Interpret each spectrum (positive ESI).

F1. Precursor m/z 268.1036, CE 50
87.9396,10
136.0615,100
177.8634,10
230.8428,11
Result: Composition C10H14N5O4+; not identified further. Observed at 6.5 min.
Candidates for C10H13N5O4 [M+H]+, with the chance of each: 2-(hydroxymethyl)-5-(2-imino-1H-purin-9-yl)oxolane-3,4-diol, N=c1nc2c(c[nH]1)ncn2C1OC(CO)C(O)C1O: 0.24; Adenosine, Nc1ncnc2c1ncn2C1OC(CO)C(O)C1O: 0.06; 2-(6-aminopurin-9-yl)oxane-3,4,5-triol, Nc1ncnc2c1ncn2C1OCC(O)C(O)C1O: 0.05; not listed: 0.65
Peaks: 136.0615 = C5H6N5+

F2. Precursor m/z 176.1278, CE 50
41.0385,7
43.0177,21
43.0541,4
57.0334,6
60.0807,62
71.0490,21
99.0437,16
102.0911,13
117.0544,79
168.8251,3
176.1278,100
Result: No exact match. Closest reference: Carnitine, C[N+](C)(C)CC(O)CC(=O)[O-] ([M+H]+ 162.1125), shifted by +14.0157 (+CH2). 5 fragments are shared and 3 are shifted. Formula C8H17NO3, [M+H]+. Likely change: one more CH2 (methylated form or homolog). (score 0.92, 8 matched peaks). Observed at 6.6 min.
Peaks: 41.0385 = C3H5+; 43.0177 = C2H3O+; 43.0541 = C3H7+; 57.0334 = C3H5O+; 60.0807 = C3H10N+; 71.0490 = C4H7O+; 99.0437 = C5H7O2+ loss of C3H11NO; 102.0911 = C5H12NO+ loss of C3H6O2; 117.0544 = C5H9O3+ loss of C3H9N; 176.1278 = C8H18NO3+ (precursor)

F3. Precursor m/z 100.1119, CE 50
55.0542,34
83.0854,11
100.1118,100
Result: Composition C6H14N+; not identified further. Observed at 6.6 min.
Peaks: 55.0542 = C4H7+ loss of C2H7N; 83.0854 = C6H11+ loss of NH3; 100.1118 = C6H14N+ (precursor)

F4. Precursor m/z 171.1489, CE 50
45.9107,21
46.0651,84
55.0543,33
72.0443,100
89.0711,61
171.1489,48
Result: 3-Cyclohexyl-1,1-dimethylurea, CN(C)C(=O)NC1CCCCC1; C9H18N2O, [M+H]+. No standard was run. Class: Organic carbonic acids and derivatives. Observed at 6.7 min.
Candidates for C9H18N2O [M+H]+, with the chance of each: 3-Cyclohexyl-1,1-dimethylurea, CN(C)C(=O)NC1CCCCC1: 0.91; not listed: 0.09
Peaks: 46.0651 = C2H8N+; 55.0543 = C4H7+; 72.0443 = C3H6NO+ loss of C6H13N; 89.0711 = C3H9N2O+ loss of C6H10; 171.1489 = C9H19N2O+ (precursor)

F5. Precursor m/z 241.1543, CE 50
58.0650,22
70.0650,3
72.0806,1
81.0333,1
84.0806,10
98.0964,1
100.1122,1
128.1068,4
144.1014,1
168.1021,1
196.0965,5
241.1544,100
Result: Composition C12H21N2O3+; not identified further. Observed at 6.5 min.
Candidates, with the chance of each: N,N-dimethyl-prolyl-proline, C[N+]1(C)CCCC1C(=O)N1CCCC1C(=O)O as [M]+: 0.30; CN(C)CCC=CC(=O)N1CCCC1C(=O)O as [M+H]+ (in silico): 0.03; not listed: 0.67
Peaks: 58.0650 = C3H8N+; 70.0650 = C4H8N+; 84.0806 = C5H10N+; 98.0964 = C6H12N+; 128.1068 = C7H14NO+; 144.1014 = C7H14NO2+ loss of C5H7NO; 196.0965 = C10H14NO3+ loss of C2H7N; 241.1544 = C12H21N2O3+ (precursor)

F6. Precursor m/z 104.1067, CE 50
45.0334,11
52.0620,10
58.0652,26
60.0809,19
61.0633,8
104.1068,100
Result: Composition C5H14NO+; not identified further. Observed at 6.6 min.
Peaks: 45.0334 = C2H5O+ loss of C3H9N; 58.0652 = C3H8N+ loss of C2H6O; 60.0809 = C3H10N+ loss of C2H4O; 104.1068 = C5H14NO+ (precursor)

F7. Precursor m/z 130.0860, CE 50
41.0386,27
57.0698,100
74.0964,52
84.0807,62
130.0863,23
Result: Likely formula C6H11NO2 ([M+H]+, ion C6H12NO2+). Observed at 6.6 min.
Candidates for C6H11NO2 [M+H]+, with the chance of each: Pipecolic acid, O=C(O)C1CCCCN1: 0.21; 2-imino-4-methylpentanoic acid, CC(C)CC(=N)C(=O)O: 0.03; not listed: 0.76
Peaks: 41.0386 = C3H5+ loss of C3H7NO2; 57.0698 = C4H9+ loss of C2H3NO2; 74.0964 = C4H12N+ loss of C2O2; 84.0807 = C5H10N+ loss of CH2O2; 130.0863 = C6H12NO2+ (precursor)

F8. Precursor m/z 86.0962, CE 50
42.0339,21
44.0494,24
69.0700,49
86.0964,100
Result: Composition C5H12N+; not identified further. May be an in-source fragment. Observed at 6.6 min.
Peaks: 42.0339 = C2H4N+ loss of C3H8; 44.0494 = C2H6N+ loss of C3H6; 69.0700 = C5H9+ loss of NH3; 86.0964 = C5H12N+ (precursor)

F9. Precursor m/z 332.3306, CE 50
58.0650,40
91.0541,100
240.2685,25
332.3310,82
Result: Benzyl-dimethyl-tetradecylammonium, CCCCCCCCCCCCCC[N+](C)(C)Cc1ccccc1 or a close isomer (C23H42N, [M]+). Observed at 6.7 min.
Candidates for C23H42N [M]+, with the chance of each: Benzyl-dimethyl-tetradecylammonium, CCCCCCCCCCCCCC[N+](C)(C)Cc1ccccc1: 0.97; not listed: 0.03
Peaks: 58.0650 = C3H8N+; 91.0541 = C7H7+; 240.2685 = C16H34N+ loss of C7H8; 332.3310 = C23H42N+ (precursor)

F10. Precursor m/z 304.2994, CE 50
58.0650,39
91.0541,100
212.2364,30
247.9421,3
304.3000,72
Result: Benzododecinium, CCCCCCCCCCCC[N+](C)(C)Cc1ccccc1 or a close isomer (C21H38N, [M]+). Observed at 6.5 min.
Candidates for C21H38N [M]+, with the chance of each: Benzododecinium, CCCCCCCCCCCC[N+](C)(C)Cc1ccccc1: 0.97; not listed: 0.03
Peaks: 58.0650 = C3H8N+; 91.0541 = C7H7+; 212.2364 = C14H30N+ loss of C7H8; 304.3000 = C21H38N+ (precursor)

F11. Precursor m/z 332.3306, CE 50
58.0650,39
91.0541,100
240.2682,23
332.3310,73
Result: Composition C23H42N+; not identified further. Class: Benzene and substituted derivatives. Observed at 6.5 min.
Peaks: 58.0650 = C3H8N+; 91.0541 = C7H7+; 240.2682 = C16H34N+ loss of C7H8; 332.3310 = C23H42N+ (precursor)

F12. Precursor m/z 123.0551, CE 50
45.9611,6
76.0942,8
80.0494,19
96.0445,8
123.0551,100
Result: Likely formula C6H6N2O ([M+H]+, ion C6H7N2O+). Observed at 6.5 min.
Candidates for C6H6N2O [M+H]+, with the chance of each: Nicotinamide, NC(=O)c1cccnc1: 0.30; Isonicotinamide, NC(=O)c1ccncc1: 0.30; 4H-pyrrolo[1,2-e][1,2,5]oxadiazine, C1=NOc2cccn2C1: 0.03; not listed: 0.37
Peaks: 80.0494 = C5H6N+ loss of HNCO; 96.0445 = C5H6NO+ loss of HCN; 123.0551 = C6H7N2O+ (precursor)

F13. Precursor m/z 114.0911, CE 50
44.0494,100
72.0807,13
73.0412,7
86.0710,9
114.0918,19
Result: Composition C6H12NO+; not identified further. Observed at 6.6 min.
Peaks: 44.0494 = C2H6N+ loss of C4H6O; 72.0807 = C4H10N+ loss of C2H2O; 114.0918 = C6H12NO+ (precursor)

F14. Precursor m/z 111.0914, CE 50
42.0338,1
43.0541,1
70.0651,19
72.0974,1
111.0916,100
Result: Composition C6H11N2+; not identified further. Observed at 6.5 min.
Peaks: 42.0338 = C2H4N+ loss of C4H7N; 43.0541 = C3H7+ loss of C3H4N2; 70.0651 = C4H8N+ loss of C2H3N; 111.0916 = C6H11N2+ (precursor)

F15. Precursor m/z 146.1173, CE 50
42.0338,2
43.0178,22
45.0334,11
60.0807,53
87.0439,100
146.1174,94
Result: Composition C7H16NO2+; not identified further. Observed at 6.5 min.
Peaks: 43.0178 = C2H3O+; 45.0334 = C2H5O+; 60.0807 = C3H10N+ loss of C4H6O2; 87.0439 = C4H7O2+ loss of C3H9N; 146.1174 = C7H16NO2+ (precursor)

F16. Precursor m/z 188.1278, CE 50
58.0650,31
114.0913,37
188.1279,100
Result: Composition C9H18NO3+; not identified further. Observed at 6.6 min.
Peaks: 58.0650 = C3H8N+; 114.0913 = C6H12NO+ loss of C3H6O2; 188.1279 = C9H18NO3+ (precursor)

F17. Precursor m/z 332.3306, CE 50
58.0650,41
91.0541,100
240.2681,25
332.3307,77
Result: Composition C23H42N+; not identified further. Class: Benzene and substituted derivatives. Observed at 6.6 min.
Peaks: 58.0650 = C3H8N+; 91.0541 = C7H7+; 240.2681 = C16H34N+ loss of C7H8; 332.3307 = C23H42N+ (precursor)

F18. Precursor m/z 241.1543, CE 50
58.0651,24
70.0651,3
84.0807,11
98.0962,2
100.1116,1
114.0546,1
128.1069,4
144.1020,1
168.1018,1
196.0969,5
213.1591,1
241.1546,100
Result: Composition C12H21N2O3+; not identified further. Observed at 6.6 min.
Candidates, with the chance of each: N,N-dimethyl-prolyl-proline, C[N+]1(C)CCCC1C(=O)N1CCCC1C(=O)O as [M]+: 0.30; CN(C)CCC=CC(=O)N1CCCC1C(=O)O as [M+H]+ (in silico): 0.03; not listed: 0.67
Peaks: 58.0651 = C3H8N+; 70.0651 = C4H8N+; 84.0807 = C5H10N+; 98.0962 = C6H12N+; 128.1069 = C7H14NO+; 144.1020 = C7H14NO2+ loss of C5H7NO; 196.0969 = C10H14NO3+ loss of C2H7N; 241.1546 = C12H21N2O3+ (precursor)

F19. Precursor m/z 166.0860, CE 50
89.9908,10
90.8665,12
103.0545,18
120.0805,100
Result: Likely formula C9H11NO2 ([M+H]+, ion C9H12NO2+). Observed at 6.5 min.
Candidates for C9H11NO2 [M+H]+, with the chance of each: Phenylalanine, NC(Cc1ccccc1)C(=O)O: 0.37; not listed: 0.63
Peaks: 103.0545 = C8H7+ loss of CH5NO2; 120.0805 = C8H10N+ loss of CH2O2

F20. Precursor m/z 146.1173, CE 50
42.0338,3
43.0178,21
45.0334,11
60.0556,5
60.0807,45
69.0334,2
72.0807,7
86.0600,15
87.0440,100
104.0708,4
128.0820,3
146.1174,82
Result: Composition C7H16NO2+; not identified further. Observed at 6.6 min.
Peaks: 43.0178 = C2H3O+; 45.0334 = C2H5O+; 60.0807 = C3H10N+ loss of C4H6O2; 72.0807 = C4H10N+ loss of C3H6O2; 86.0600 = C4H8NO+ loss of C3H8O; 87.0440 = C4H7O2+ loss of C3H9N; 146.1174 = C7H16NO2+ (precursor)

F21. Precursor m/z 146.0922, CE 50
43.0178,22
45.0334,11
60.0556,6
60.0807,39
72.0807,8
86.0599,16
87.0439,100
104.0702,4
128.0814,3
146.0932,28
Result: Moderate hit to 4-guanidinobutanoic acid, N=C(N)NCCCC(=O)O; C5H11N3O2 as [M+H]+. The formula is firmer than the structure. Observed at 6.7 min.
Peaks: 43.0178 = C2H3O+; 45.0334 = C2H5O+; 72.0807 = C4H10N+ loss of CH2N2O2; 86.0599 = C4H8NO+ loss of CH4N2O; 87.0439 = C4H7O2+ loss of CH5N3; 104.0702 = C4H10NO2+ loss of CH2N2; 128.0814 = C5H10N3O+ loss of H2O; 146.0932 = C5H12N3O2+ (precursor)

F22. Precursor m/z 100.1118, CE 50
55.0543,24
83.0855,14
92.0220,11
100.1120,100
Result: Composition C6H14N+; not identified further. Observed at 6.5 min.
Peaks: 55.0543 = C4H7+ loss of C2H7N; 83.0855 = C6H11+ loss of NH3; 100.1120 = C6H14N+ (precursor)

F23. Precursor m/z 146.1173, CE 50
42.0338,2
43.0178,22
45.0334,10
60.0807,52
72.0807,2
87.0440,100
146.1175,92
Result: Composition C7H16NO2+; not identified further. Observed at 6.5 min.
Peaks: 43.0178 = C2H3O+; 45.0334 = C2H5O+; 60.0807 = C3H10N+ loss of C4H6O2; 87.0440 = C4H7O2+ loss of C3H9N; 146.1175 = C7H16NO2+ (precursor)

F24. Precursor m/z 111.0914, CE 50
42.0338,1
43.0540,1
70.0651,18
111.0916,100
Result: Composition C6H11N2+; not identified further. Observed at 6.6 min.
Peaks: 42.0338 = C2H4N+ loss of C4H7N; 43.0540 = C3H7+ loss of C3H4N2; 70.0651 = C4H8N+ loss of C2H3N; 111.0916 = C6H11N2+ (precursor)

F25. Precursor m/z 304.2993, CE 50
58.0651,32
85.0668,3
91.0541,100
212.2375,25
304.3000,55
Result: Benzododecinium, CCCCCCCCCCCC[N+](C)(C)Cc1ccccc1 or a close isomer (C21H38N, [M]+). Observed at 6.6 min.
Candidates for C21H38N [M]+, with the chance of each: Benzododecinium, CCCCCCCCCCCC[N+](C)(C)Cc1ccccc1: 0.97; not listed: 0.03
Peaks: 58.0651 = C3H8N+; 91.0541 = C7H7+; 212.2375 = C14H30N+ loss of C7H8; 304.3000 = C21H38N+ (precursor)

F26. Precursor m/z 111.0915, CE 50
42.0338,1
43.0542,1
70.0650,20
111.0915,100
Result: Composition C6H11N2+; not identified further. Observed at 6.7 min.
Peaks: 42.0338 = C2H4N+ loss of C4H7N; 43.0542 = C3H7+ loss of C3H4N2; 70.0650 = C4H8N+ loss of C2H3N; 111.0915 = C6H11N2+ (precursor)

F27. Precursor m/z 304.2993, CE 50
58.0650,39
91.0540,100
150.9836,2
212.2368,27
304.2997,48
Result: Benzododecinium, CCCCCCCCCCCC[N+](C)(C)Cc1ccccc1 or a close isomer (C21H38N, [M]+). Observed at 6.5 min.
Candidates for C21H38N [M]+, with the chance of each: Benzododecinium, CCCCCCCCCCCC[N+](C)(C)Cc1ccccc1: 0.97; not listed: 0.03
Peaks: 58.0650 = C3H8N+; 91.0540 = C7H7+; 212.2368 = C14H30N+ loss of C7H8; 304.2997 = C21H38N+ (precursor)

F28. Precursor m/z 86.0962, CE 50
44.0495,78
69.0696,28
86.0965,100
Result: Composition C5H12N+; not identified further. May be an in-source fragment. Observed at 6.5 min.
Peaks: 44.0495 = C2H6N+ loss of C3H6; 69.0696 = C5H9+ loss of NH3; 86.0965 = C5H12N+ (precursor)

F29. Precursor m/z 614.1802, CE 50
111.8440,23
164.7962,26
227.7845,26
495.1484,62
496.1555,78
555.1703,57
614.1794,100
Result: Formula only (level 4): C24H26F3N7O9, [M+H]+. Observed at 6.6 min.
Peaks: 495.1484 = C22H22F3N4O6+; 496.1555 = C20H21F3N7O5+; 614.1794 = C24H27F3N7O9+ (precursor)

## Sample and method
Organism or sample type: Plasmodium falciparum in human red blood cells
Instrument: Thermo Orbitrap Exploris 240
Time: 12 h
Strain: PfD7-GFP
Treatment: vehicle (DMSO)
Health: infected
Material: red blood cells
This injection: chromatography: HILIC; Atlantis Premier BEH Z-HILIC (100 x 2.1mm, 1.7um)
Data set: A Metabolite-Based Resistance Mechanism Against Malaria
